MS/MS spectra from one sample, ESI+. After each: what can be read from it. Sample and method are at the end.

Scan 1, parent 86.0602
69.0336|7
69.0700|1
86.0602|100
Ion formula C4H8NO+; adduct and structure open. Estimated probability 1.00. tR 142 s. CE 30.
Peak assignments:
86.0602 = C4H8NO+ (precursor)
69.0336 = C4H5O+ (NH3 lost)

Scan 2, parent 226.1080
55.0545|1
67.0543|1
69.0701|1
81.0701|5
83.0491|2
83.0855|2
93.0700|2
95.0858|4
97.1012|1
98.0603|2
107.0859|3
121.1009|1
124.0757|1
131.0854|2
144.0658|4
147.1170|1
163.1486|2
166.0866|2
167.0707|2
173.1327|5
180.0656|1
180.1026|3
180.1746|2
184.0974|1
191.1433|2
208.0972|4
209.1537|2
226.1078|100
Ion formula C11H16NO4+; adduct and structure open. Estimated probability 0.92. tR 148 s. CE 30.
Peak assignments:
226.1078 = C11H16NO4+ (precursor)
208.0972 = C11H14NO3+ (H2O lost)
184.0974 = C9H14NO3+ (C2H2O lost)
180.1026 = C10H14NO2+ (CH2O2 lost)
180.0656 = C9H10NO3+ (C2H6O lost)
167.0707 = C9H11O3+ (C2H5NO lost)
166.0866 = C9H12NO2+ (C2H4O2 lost)
144.0658 = C6H10NO3+ (C5H6O lost)
131.0854 = C10H11+ (CH5NO4 lost)
124.0757 = C7H10NO+ (C4H6O3 lost)
121.1009 = C9H13+ (C2H3NO4 lost)
107.0859 = C8H11+ (C3H5NO4 lost)
98.0603 = C5H8NO+ (C6H8O3 lost)
97.1012 = C7H13+ (C4H3NO4 lost)
95.0858 = C7H11+ (C4H5NO4 lost)
93.0700 = C7H9+ (C4H7NO4 lost)
83.0855 = C6H11+ (C5H5NO4 lost)
83.0491 = C5H7O+ (C6H9NO3 lost)
81.0701 = C6H9+ (C5H7NO4 lost)
69.0701 = C5H9+ (C6H7NO4 lost)
67.0543 = C5H7+ (C6H9NO4 lost)
55.0545 = C4H7+ (C7H9NO4 lost)

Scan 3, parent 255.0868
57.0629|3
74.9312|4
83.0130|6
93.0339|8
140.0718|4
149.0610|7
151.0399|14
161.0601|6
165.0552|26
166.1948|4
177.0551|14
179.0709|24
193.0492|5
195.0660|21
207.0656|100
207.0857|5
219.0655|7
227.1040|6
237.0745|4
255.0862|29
Ion formula C12H15O6+; adduct and structure open. Estimated probability 0.99. tR 149 s. CE 30.
Peak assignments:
255.0862 = C12H15O6+ (precursor)
219.0655 = C12H11O4+ (2 H2O lost)
207.0656 = C11H11O4+ (CH4O2 lost)
195.0660 = C10H11O4+ (C2H4O2 lost)
193.0492 = C10H9O4+ (C2H6O2 lost)
179.0709 = C10H11O3+ (C2H4O3 lost)
177.0551 = C10H9O3+ (C2H6O3 lost)
165.0552 = C9H9O3+ (C3H6O3 lost)
161.0601 = C10H9O2+ (C2H6O4 lost)
151.0399 = C8H7O3+ (C4H8O3 lost)
149.0610 = C9H9O2+ (C3H6O4 lost)
93.0339 = C6H5O+ (C6H10O5 lost)
83.0130 = C4H3O2+ (C8H12O4 lost)

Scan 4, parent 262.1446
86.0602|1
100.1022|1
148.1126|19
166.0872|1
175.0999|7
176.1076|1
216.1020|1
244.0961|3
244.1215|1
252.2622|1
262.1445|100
Ion formula C15H20NO3+; adduct and structure open. Estimated probability 0.96. tR 150 s. CE 30.
Peak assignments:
262.1445 = C15H20NO3+ (precursor)
216.1020 = C13H14NO2+ (C2H6O lost)
176.1076 = C11H14NO+ (C4H6O2 lost)
175.0999 = C11H13NO+•
166.0872 = C9H12NO2+ (C6H8O lost)
148.1126 = C10H14N+ (C5H6O3 lost)
86.0602 = C4H8NO+ (C11H12O2 lost)

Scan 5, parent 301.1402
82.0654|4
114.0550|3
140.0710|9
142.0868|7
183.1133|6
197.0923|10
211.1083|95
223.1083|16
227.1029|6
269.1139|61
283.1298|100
Ion formula C13H21N2O6+; adduct and structure open. Estimated probability 0.99. tR 151 s. CE 30.
Peak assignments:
283.1298 = C13H19N2O5+ (H2O lost)
269.1139 = C12H17N2O5+ (CH4O lost)
227.1029 = C10H15N2O4+ (C3H6O2 lost)
223.1083 = C11H15N2O3+ (C2H6O3 lost)
211.1083 = C10H15N2O3+ (C3H6O3 lost)
197.0923 = C9H13N2O3+ (C4H8O3 lost)
183.1133 = C9H15N2O2+ (C4H6O4 lost)
142.0868 = C7H12NO2+ (C6H9NO4 lost)
140.0710 = C7H10NO2+ (C6H11NO4 lost)

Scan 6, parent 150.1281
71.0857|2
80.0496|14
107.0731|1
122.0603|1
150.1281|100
Ion formula C10H16N+; adduct and structure open. Estimated probability 1.00. tR 153 s. CE 30.
Peak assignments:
150.1281 = C10H16N+ (precursor)
80.0496 = C5H6N+ (C5H10 lost)
71.0857 = C5H11+ (C5H5N lost)
Candidates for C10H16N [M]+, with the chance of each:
1-pentylpyridin-1-ium, CCCCC[n+]1ccccc1 (0.16)
1-(3-methylbutyl)pyridin-1-ium, CC(C)CC[n+]1ccccc1 (0.10)
none of these (0.74)

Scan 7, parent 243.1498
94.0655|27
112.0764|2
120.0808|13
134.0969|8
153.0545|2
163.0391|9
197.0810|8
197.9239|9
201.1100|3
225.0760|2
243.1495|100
Ion formula C15H19N2O+; adduct and structure open. Estimated probability 0.90. tR 154 s. CE 30.
Peak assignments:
243.1495 = C15H19N2O+ (precursor)
134.0969 = C9H12N+ (C6H7NO lost)
120.0808 = C8H10N+ (C7H9NO lost)
112.0764 = C6H10NO+ (C9H9N lost)
94.0655 = C6H8N+ (C9H11NO lost)
Candidates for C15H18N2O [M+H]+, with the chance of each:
O=C1CC=CC2C3CC=CN4C=CCC(CN12)C34 (0.10)
none of these (0.90)

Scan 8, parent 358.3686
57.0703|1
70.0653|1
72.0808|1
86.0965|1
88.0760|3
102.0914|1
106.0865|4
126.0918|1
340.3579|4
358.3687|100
Ion formula C22H48NO2+; adduct and structure open. Estimated probability 1.00. tR 154 s. CE 30.
Peak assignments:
358.3687 = C22H48NO2+ (precursor)
340.3579 = C22H46NO+ (H2O lost)
57.0703 = C4H9+

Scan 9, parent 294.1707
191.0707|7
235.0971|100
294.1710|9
Ion formula C16H24NO4+; adduct and structure open. Estimated probability 0.92. tR 157 s. CE 30.
Peak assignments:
294.1710 = C16H24NO4+ (precursor)
235.0971 = C13H15O4+ (C3H9N lost)
191.0707 = C11H11O3+ (C5H13NO lost)

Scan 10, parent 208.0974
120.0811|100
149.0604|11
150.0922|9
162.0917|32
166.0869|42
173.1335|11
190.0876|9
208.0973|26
Ion formula C11H14NO3+; adduct and structure open. Class: Carboxylic acids and derivatives. Estimated probability 1.00. tR 157 s. CE 30.
Peak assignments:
208.0973 = C11H14NO3+ (precursor)
190.0876 = C11H12NO2+ (H2O lost)
166.0869 = C9H12NO2+ (C2H2O lost)
162.0917 = C10H12NO+ (CH2O2 lost)
150.0922 = C9H12NO+ (C2H2O2 lost)
149.0604 = C9H9O2+ (C2H5NO lost)
120.0811 = C8H10N+ (C3H4O3 lost)

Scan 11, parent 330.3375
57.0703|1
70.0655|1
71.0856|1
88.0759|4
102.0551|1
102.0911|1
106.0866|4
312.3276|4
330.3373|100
Ion formula C20H44NO2+; adduct and structure open. Estimated probability 1.00. tR 160 s. CE 30.
Peak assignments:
330.3373 = C20H44NO2+ (precursor)
312.3276 = C20H42NO+ (H2O lost)
71.0856 = C5H11+
57.0703 = C4H9+

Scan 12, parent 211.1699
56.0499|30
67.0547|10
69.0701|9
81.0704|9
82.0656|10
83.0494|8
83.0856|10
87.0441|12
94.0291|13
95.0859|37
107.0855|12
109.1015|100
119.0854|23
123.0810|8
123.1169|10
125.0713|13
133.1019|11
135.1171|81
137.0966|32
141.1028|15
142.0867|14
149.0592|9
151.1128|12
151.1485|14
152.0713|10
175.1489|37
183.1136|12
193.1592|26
Ion formula C13H23O2+; adduct and structure open. Estimated probability 1.00. tR 160 s. CE 30.
Peak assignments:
193.1592 = C13H21O+ (H2O lost)
175.1489 = C13H19+ (2 H2O lost)
151.1485 = C11H19+ (C2H4O2 lost)
151.1128 = C10H15O+ (C3H8O lost)
137.0966 = C9H13O+ (C4H10O lost)
135.1171 = C10H15+ (C3H8O2 lost)
133.1019 = C10H13+ (C3H10O2 lost)
123.1169 = C9H15+ (C4H8O2 lost)
123.0810 = C8H11O+ (C5H12O lost)
109.1015 = C8H13+ (C5H10O2 lost)
107.0855 = C8H11+ (C5H12O2 lost)
95.0859 = C7H11+ (C6H12O2 lost)
87.0441 = C4H7O2+ (C9H16 lost)
83.0856 = C6H11+ (C7H12O2 lost)
83.0494 = C5H7O+ (C8H16O lost)
81.0704 = C6H9+ (C7H14O2 lost)
69.0701 = C5H9+ (C8H14O2 lost)
67.0547 = C5H7+ (C8H16O2 lost)

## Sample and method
Organism or sample type: Homo sapiens
Mass spectrometer: Thermo Q Exactive Plus Orbitrap
Method: HILIC, positive mode
Material: jejunum lumen supernatant
Time: time point 14
This injection: factor: Time point 14
Project: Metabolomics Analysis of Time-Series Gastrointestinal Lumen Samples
